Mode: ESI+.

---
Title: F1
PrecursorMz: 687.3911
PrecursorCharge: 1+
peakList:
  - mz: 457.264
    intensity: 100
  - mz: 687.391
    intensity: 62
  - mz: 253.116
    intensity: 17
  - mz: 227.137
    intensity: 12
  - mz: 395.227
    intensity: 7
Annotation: No annotation. tR 3.7 min.

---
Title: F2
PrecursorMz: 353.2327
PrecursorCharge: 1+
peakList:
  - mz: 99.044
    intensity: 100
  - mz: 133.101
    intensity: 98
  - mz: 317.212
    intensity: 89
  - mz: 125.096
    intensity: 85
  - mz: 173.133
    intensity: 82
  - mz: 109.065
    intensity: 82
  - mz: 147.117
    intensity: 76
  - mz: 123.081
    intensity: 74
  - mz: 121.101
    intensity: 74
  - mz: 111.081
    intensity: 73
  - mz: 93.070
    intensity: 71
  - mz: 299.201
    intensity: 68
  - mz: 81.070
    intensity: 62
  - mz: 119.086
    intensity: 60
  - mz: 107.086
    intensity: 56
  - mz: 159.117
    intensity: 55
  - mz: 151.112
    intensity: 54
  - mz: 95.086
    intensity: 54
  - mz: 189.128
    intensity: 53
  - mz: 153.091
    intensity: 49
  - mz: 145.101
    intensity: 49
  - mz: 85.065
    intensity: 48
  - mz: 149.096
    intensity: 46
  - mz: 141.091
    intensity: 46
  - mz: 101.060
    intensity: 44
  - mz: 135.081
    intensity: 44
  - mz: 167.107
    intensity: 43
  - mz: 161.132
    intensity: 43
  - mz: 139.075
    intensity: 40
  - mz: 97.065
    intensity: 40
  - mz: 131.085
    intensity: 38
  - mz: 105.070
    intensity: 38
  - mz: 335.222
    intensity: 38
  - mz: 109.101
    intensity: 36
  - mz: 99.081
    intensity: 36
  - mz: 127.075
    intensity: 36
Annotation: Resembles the [M+H-H2O]+ spectrum of FA 18:2;O3 (m/z 311.2217); the precursor differs by +C2H2O. Ion formula C20H33O5+. The link is tentative. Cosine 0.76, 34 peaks. tR 3.8 min.
Peak formulas, by exact mass: m/z 81.070 C6H9+; m/z 93.070 C7H9+; m/z 95.086 C7H11+; m/z 97.065 C6H9O+; m/z 105.070 C8H9+; m/z 107.086 C8H11+; m/z 109.065 C7H9O+; m/z 109.101 C8H13+; m/z 111.081 C7H11O+; m/z 119.086 C9H11+; m/z 121.101 C9H13+; m/z 123.081 C8H11O+; m/z 131.085 C10H11+; m/z 133.101 C10H13+; m/z 135.081 C9H11O+; m/z 139.075 C8H11O2+; m/z 145.101 C11H13+; m/z 147.117 C11H15+; m/z 149.096 C10H13O+; m/z 151.112 C10H15O+; m/z 153.091 C9H13O2+; m/z 159.117 C12H15+ (C8H18O5 lost); m/z 161.132 C12H17+ (C8H16O5 lost); m/z 167.107 C10H15O2+ (C10H18O3 lost); m/z 173.133 C13H17+ (C7H16O5 lost); m/z 189.128 C13H17O+ (C7H16O4 lost); m/z 299.201 C20H27O2+ (3 H2O lost); m/z 317.212 C20H29O3+ (2 H2O lost); m/z 335.222 C20H31O4+ (H2O lost)

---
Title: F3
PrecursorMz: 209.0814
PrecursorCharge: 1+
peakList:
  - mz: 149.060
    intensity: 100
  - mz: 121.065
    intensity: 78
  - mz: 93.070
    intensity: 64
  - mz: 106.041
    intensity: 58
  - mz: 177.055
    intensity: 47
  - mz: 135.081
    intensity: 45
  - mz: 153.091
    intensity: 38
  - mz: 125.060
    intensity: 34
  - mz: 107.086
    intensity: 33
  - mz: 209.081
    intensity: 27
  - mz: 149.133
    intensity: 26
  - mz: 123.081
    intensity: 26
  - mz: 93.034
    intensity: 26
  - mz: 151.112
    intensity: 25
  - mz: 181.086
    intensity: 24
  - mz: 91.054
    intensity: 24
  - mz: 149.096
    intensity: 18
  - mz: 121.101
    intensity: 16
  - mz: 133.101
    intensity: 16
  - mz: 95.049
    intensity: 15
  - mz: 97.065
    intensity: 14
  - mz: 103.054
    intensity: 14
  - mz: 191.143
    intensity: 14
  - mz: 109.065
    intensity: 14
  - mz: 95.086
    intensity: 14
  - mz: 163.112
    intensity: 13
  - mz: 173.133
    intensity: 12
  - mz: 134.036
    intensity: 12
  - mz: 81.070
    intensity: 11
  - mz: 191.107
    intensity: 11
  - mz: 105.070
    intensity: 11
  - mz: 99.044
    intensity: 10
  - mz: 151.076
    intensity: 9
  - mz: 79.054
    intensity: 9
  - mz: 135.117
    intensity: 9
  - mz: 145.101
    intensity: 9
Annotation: Composition C11H13O4+; not identified further. Estimated probability 1.00. tR 3.8 min.
Peak formulas, by exact mass: m/z 79.054 C6H7+ (C5H6O4 lost); m/z 81.070 C6H9+ (C5H4O4 lost); m/z 91.054 C7H7+ (C4H6O4 lost); m/z 93.034 C6H5O+ (C5H8O3 lost); m/z 93.070 C7H9+ (C4H4O4 lost); m/z 95.049 C6H7O+ (C5H6O3 lost); m/z 95.086 C7H11+ (C4H2O4 lost); m/z 97.065 C6H9O+ (C5H4O3 lost); m/z 99.044 C5H7O2+ (C6H6O2 lost); m/z 103.054 C8H7+ (C3H6O4 lost); m/z 105.070 C8H9+ (C3H4O4 lost); m/z 106.041 C7H6O+•; m/z 107.086 C8H11+ (C3H2O4 lost); m/z 109.065 C7H9O+ (C4H4O3 lost); m/z 121.065 C8H9O+ (C3H4O3 lost); m/z 121.101 C9H13+ (C2O4 lost); m/z 123.081 C8H11O+ (C3H2O3 lost); m/z 125.060 C7H9O2+ (C4H4O2 lost); m/z 134.036 C8H6O2+•; m/z 135.081 C9H11O+ (C2H2O3 lost); m/z 149.060 C9H9O2+ (C2H4O2 lost); m/z 151.076 C9H11O2+ (C2H2O2 lost); m/z 153.091 C9H13O2+ (C2O2 lost); m/z 177.055 C10H9O3+ (CH4O lost); m/z 181.086 C10H13O3+ (CO lost); m/z 209.081 precursor

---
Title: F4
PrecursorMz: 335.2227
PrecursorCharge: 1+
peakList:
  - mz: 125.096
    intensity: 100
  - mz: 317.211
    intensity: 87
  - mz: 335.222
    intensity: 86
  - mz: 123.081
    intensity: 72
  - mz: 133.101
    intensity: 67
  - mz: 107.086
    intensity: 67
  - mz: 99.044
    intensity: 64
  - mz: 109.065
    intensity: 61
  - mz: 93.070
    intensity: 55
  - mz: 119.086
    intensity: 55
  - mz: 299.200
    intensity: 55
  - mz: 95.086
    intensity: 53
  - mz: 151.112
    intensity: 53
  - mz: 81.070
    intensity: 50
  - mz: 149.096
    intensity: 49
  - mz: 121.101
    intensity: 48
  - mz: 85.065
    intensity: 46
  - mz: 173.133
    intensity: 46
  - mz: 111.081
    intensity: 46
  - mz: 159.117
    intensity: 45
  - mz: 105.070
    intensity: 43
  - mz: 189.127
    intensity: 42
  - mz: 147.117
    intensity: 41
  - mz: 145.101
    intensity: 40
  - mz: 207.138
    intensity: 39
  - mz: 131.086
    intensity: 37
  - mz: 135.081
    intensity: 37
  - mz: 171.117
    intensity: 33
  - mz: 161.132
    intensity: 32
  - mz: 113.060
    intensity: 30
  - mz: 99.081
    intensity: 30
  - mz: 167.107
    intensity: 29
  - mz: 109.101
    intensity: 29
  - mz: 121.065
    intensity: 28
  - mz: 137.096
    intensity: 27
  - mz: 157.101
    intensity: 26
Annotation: Composition C20H31O4+; not identified further. Estimated probability 1.00. tR 3.8 min.
Peak formulas, by exact mass: m/z 81.070 C6H9+; m/z 85.065 C5H9O+; m/z 93.070 C7H9+; m/z 95.086 C7H11+; m/z 99.044 C5H7O2+; m/z 99.081 C6H11O+; m/z 105.070 C8H9+; m/z 107.086 C8H11+; m/z 109.065 C7H9O+; m/z 109.101 C8H13+; m/z 111.081 C7H11O+; m/z 113.060 C6H9O2+; m/z 119.086 C9H11+; m/z 121.065 C8H9O+; m/z 121.101 C9H13+; m/z 123.081 C8H11O+; m/z 131.086 C10H11+; m/z 133.101 C10H13+; m/z 135.081 C9H11O+; m/z 137.096 C9H13O+ (C11H18O3 lost); m/z 145.101 C11H13+ (C9H18O4 lost); m/z 147.117 C11H15+ (C9H16O4 lost); m/z 149.096 C10H13O+ (C10H18O3 lost); m/z 151.112 C10H15O+ (C10H16O3 lost); m/z 157.101 C12H13+ (C8H18O4 lost); m/z 159.117 C12H15+ (C8H16O4 lost); m/z 161.132 C12H17+ (C8H14O4 lost); m/z 167.107 C10H15O2+ (C10H16O2 lost); m/z 171.117 C13H15+ (C7H16O4 lost); m/z 173.133 C13H17+ (C7H14O4 lost); m/z 189.127 C13H17O+ (C7H14O3 lost); m/z 207.138 C13H19O2+ (C7H12O2 lost); m/z 299.200 C20H27O2+ (2 H2O lost); m/z 317.211 C20H29O3+ (H2O lost); m/z 335.222 precursor

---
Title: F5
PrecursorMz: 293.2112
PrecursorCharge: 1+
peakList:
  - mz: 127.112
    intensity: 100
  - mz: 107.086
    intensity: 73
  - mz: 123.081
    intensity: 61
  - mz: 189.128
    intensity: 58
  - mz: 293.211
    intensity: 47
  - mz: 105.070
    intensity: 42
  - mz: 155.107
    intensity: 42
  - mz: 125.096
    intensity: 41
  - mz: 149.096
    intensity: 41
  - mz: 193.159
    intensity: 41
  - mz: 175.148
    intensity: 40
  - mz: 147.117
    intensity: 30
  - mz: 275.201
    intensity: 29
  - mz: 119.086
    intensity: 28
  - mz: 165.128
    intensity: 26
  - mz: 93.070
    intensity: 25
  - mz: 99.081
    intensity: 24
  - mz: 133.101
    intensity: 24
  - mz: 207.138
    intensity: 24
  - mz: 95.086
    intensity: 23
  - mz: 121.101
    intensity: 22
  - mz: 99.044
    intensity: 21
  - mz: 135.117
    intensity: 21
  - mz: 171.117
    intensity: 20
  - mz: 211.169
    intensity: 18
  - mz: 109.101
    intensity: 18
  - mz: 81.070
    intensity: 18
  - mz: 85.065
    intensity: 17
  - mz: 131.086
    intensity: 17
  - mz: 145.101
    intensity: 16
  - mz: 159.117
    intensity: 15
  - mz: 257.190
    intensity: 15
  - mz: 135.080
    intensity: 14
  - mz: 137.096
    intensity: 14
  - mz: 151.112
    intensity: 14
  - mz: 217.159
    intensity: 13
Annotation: Composition C18H29O3+; not identified further. Estimated probability 1.00. tR 3.7 min.
Peak formulas, by exact mass: m/z 81.070 C6H9+; m/z 85.065 C5H9O+; m/z 93.070 C7H9+; m/z 95.086 C7H11+ (C11H18O3 lost); m/z 99.044 C5H7O2+ (C13H22O lost); m/z 99.081 C6H11O+ (C12H18O2 lost); m/z 105.070 C8H9+ (C10H20O3 lost); m/z 107.086 C8H11+ (C10H18O3 lost); m/z 109.101 C8H13+ (C10H16O3 lost); m/z 119.086 C9H11+ (C9H18O3 lost); m/z 121.101 C9H13+ (C9H16O3 lost); m/z 123.081 C8H11O+ (C10H18O2 lost); m/z 127.112 C8H15O+ (C10H14O2 lost); m/z 131.086 C10H11+ (C8H18O3 lost); m/z 133.101 C10H13+ (C8H16O3 lost); m/z 135.080 C9H11O+ (C9H18O2 lost); m/z 135.117 C10H15+ (C8H14O3 lost); m/z 137.096 C9H13O+ (C9H16O2 lost); m/z 145.101 C11H13+ (C7H16O3 lost); m/z 147.117 C11H15+ (C7H14O3 lost); m/z 149.096 C10H13O+ (C8H16O2 lost); m/z 151.112 C10H15O+ (C8H14O2 lost); m/z 155.107 C9H15O2+ (C9H14O lost); m/z 159.117 C12H15+ (C6H14O3 lost); m/z 165.128 C11H17O+ (C7H12O2 lost); m/z 175.148 C13H19+ (C5H10O3 lost); m/z 189.128 C13H17O+ (C5H12O2 lost); m/z 193.159 C13H21O+ (C5H8O2 lost); m/z 207.138 C13H19O2+ (C5H10O lost); m/z 211.169 C13H23O2+ (C5H6O lost); m/z 217.159 C15H21O+ (C3H8O2 lost); m/z 257.190 C18H25O+ (2 H2O lost); m/z 275.201 C18H27O2+ (H2O lost); m/z 293.211 precursor

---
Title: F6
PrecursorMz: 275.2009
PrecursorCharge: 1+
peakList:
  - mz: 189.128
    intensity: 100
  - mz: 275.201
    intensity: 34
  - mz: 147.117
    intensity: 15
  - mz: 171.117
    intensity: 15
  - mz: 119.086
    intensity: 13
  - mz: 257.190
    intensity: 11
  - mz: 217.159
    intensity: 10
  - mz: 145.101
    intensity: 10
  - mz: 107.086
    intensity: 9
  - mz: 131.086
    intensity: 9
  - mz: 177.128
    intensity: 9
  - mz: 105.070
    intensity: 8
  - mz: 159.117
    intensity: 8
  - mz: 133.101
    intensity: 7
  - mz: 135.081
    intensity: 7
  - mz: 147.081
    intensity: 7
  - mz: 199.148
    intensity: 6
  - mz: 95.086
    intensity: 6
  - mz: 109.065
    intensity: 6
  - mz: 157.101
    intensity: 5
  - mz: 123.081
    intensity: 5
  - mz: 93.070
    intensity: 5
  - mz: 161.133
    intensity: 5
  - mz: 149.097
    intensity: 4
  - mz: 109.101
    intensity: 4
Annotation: Composition C18H27O2+; not identified further. Estimated probability 1.00. tR 3.7 min.
Peak formulas, by exact mass: m/z 93.070 C7H9+ (C11H18O2 lost); m/z 95.086 C7H11+ (C11H16O2 lost); m/z 105.070 C8H9+ (C10H18O2 lost); m/z 107.086 C8H11+ (C10H16O2 lost); m/z 109.065 C7H9O+ (C11H18O lost); m/z 109.101 C8H13+ (C10H14O2 lost); m/z 119.086 C9H11+ (C9H16O2 lost); m/z 123.081 C8H11O+ (C10H16O lost); m/z 131.086 C10H11+ (C8H16O2 lost); m/z 133.101 C10H13+ (C8H14O2 lost); m/z 135.081 C9H11O+ (C9H16O lost); m/z 145.101 C11H13+ (C7H14O2 lost); m/z 147.081 C10H11O+ (C8H16O lost); m/z 147.117 C11H15+ (C7H12O2 lost); m/z 149.097 C10H13O+ (C8H14O lost); m/z 157.101 C12H13+ (C6H14O2 lost); m/z 159.117 C12H15+ (C6H12O2 lost); m/z 161.133 C12H17+ (C6H10O2 lost); m/z 171.117 C13H15+ (C5H12O2 lost); m/z 177.128 C12H17O+ (C6H10O lost); m/z 189.128 C13H17O+ (C5H10O lost); m/z 199.148 C15H19+ (C3H8O2 lost); m/z 217.159 C15H21O+ (C3H6O lost); m/z 257.190 C18H25O+ (H2O lost); m/z 275.201 precursor

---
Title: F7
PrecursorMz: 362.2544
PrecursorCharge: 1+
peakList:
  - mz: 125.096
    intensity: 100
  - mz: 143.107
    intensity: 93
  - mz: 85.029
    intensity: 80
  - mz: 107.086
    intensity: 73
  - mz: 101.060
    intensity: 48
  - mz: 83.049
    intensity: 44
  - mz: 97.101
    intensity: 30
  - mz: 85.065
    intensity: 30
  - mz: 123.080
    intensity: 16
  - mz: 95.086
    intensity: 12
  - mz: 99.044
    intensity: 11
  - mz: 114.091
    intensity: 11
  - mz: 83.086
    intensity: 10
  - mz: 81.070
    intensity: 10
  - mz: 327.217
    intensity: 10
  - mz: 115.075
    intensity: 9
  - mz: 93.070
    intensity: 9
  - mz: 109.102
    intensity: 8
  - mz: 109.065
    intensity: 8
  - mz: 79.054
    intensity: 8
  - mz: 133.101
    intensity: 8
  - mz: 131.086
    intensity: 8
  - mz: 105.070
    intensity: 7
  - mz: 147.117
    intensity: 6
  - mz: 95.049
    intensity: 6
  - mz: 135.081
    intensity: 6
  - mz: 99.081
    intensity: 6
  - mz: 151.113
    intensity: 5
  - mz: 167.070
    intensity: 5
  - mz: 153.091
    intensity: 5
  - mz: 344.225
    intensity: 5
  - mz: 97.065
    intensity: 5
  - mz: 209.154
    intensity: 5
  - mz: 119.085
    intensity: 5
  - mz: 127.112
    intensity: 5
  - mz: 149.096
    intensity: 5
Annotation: C18H36NO6+; most likely C18H32O6 as [M+NH4]+. No structure assigned. Estimated probability 0.98. tR 3.7 min.
Peak formulas, by exact mass: m/z 79.054 C6H7+; m/z 81.070 C6H9+; m/z 83.049 C5H7O+; m/z 83.086 C6H11+; m/z 85.029 C4H5O2+; m/z 85.065 C5H9O+; m/z 93.070 C7H9+; m/z 95.049 C6H7O+; m/z 95.086 C7H11+; m/z 97.065 C6H9O+; m/z 97.101 C7H13+; m/z 99.044 C5H7O2+; m/z 99.081 C6H11O+; m/z 101.060 C5H9O2+; m/z 105.070 C8H9+; m/z 107.086 C8H11+; m/z 109.065 C7H9O+; m/z 109.102 C8H13+; m/z 115.075 C6H11O2+; m/z 119.085 C9H11+; m/z 123.080 C8H11O+; m/z 127.112 C8H15O+; m/z 131.086 C10H11+; m/z 133.101 C10H13+; m/z 135.081 C9H11O+; m/z 143.107 C8H15O2+; m/z 147.117 C11H15+; m/z 149.096 C10H13O+; m/z 151.113 C10H15O+; m/z 153.091 C9H13O2+; m/z 167.070 C9H11O3+ (C9H25NO3 lost); m/z 327.217 C18H31O5+ (H2O + NH3 lost)

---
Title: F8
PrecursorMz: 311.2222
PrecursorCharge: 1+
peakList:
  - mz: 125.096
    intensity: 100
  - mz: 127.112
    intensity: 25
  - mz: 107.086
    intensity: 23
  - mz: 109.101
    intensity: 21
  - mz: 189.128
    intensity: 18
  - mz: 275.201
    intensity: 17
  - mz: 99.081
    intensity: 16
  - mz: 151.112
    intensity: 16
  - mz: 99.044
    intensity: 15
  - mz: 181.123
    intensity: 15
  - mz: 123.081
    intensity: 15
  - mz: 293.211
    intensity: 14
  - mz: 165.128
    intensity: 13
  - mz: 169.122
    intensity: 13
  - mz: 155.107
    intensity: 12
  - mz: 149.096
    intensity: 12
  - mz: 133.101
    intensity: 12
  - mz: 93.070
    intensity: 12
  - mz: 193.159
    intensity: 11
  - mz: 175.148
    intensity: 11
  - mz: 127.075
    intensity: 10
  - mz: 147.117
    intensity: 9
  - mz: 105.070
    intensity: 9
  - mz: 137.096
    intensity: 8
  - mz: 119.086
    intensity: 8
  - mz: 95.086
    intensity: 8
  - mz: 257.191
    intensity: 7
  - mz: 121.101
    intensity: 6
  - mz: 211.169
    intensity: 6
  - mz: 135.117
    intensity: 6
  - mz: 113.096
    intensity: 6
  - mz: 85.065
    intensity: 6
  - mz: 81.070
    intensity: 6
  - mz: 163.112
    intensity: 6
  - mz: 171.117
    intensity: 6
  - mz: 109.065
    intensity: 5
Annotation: Composition C18H31O4+; not identified further. Estimated probability 1.00. tR 3.8 min.
Peak formulas, by exact mass: m/z 81.070 C6H9+; m/z 85.065 C5H9O+; m/z 93.070 C7H9+; m/z 95.086 C7H11+; m/z 99.044 C5H7O2+; m/z 99.081 C6H11O+; m/z 105.070 C8H9+; m/z 107.086 C8H11+; m/z 109.065 C7H9O+; m/z 109.101 C8H13+; m/z 113.096 C7H13O+ (C11H18O3 lost); m/z 119.086 C9H11+ (C9H20O4 lost); m/z 121.101 C9H13+ (C9H18O4 lost); m/z 123.081 C8H11O+ (C10H20O3 lost); m/z 127.075 C7H11O2+ (C11H20O2 lost); m/z 127.112 C8H15O+ (C10H16O3 lost); m/z 133.101 C10H13+ (C8H18O4 lost); m/z 135.117 C10H15+ (C8H16O4 lost); m/z 137.096 C9H13O+ (C9H18O3 lost); m/z 147.117 C11H15+ (C7H16O4 lost); m/z 149.096 C10H13O+ (C8H18O3 lost); m/z 151.112 C10H15O+ (C8H16O3 lost); m/z 155.107 C9H15O2+ (C9H16O2 lost); m/z 163.112 C11H15O+ (C7H16O3 lost); m/z 165.128 C11H17O+ (C7H14O3 lost); m/z 169.122 C10H17O2+ (C8H14O2 lost); m/z 171.117 C13H15+ (C5H16O4 lost); m/z 175.148 C13H19+ (C5H12O4 lost); m/z 181.123 C11H17O2+ (C7H14O2 lost); m/z 193.159 C13H21O+ (C5H10O3 lost); m/z 211.169 C13H23O2+ (C5H8O2 lost); m/z 257.191 C18H25O+ (3 H2O lost); m/z 275.201 C18H27O2+ (2 H2O lost); m/z 293.211 C18H29O3+ (H2O lost)

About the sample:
Species named by the depositors: Homo sapiens
MS platform: Q Exactive
Setting: house
Material: surface swab
Extract: ethanol
Dataset: Homechem LCMS data
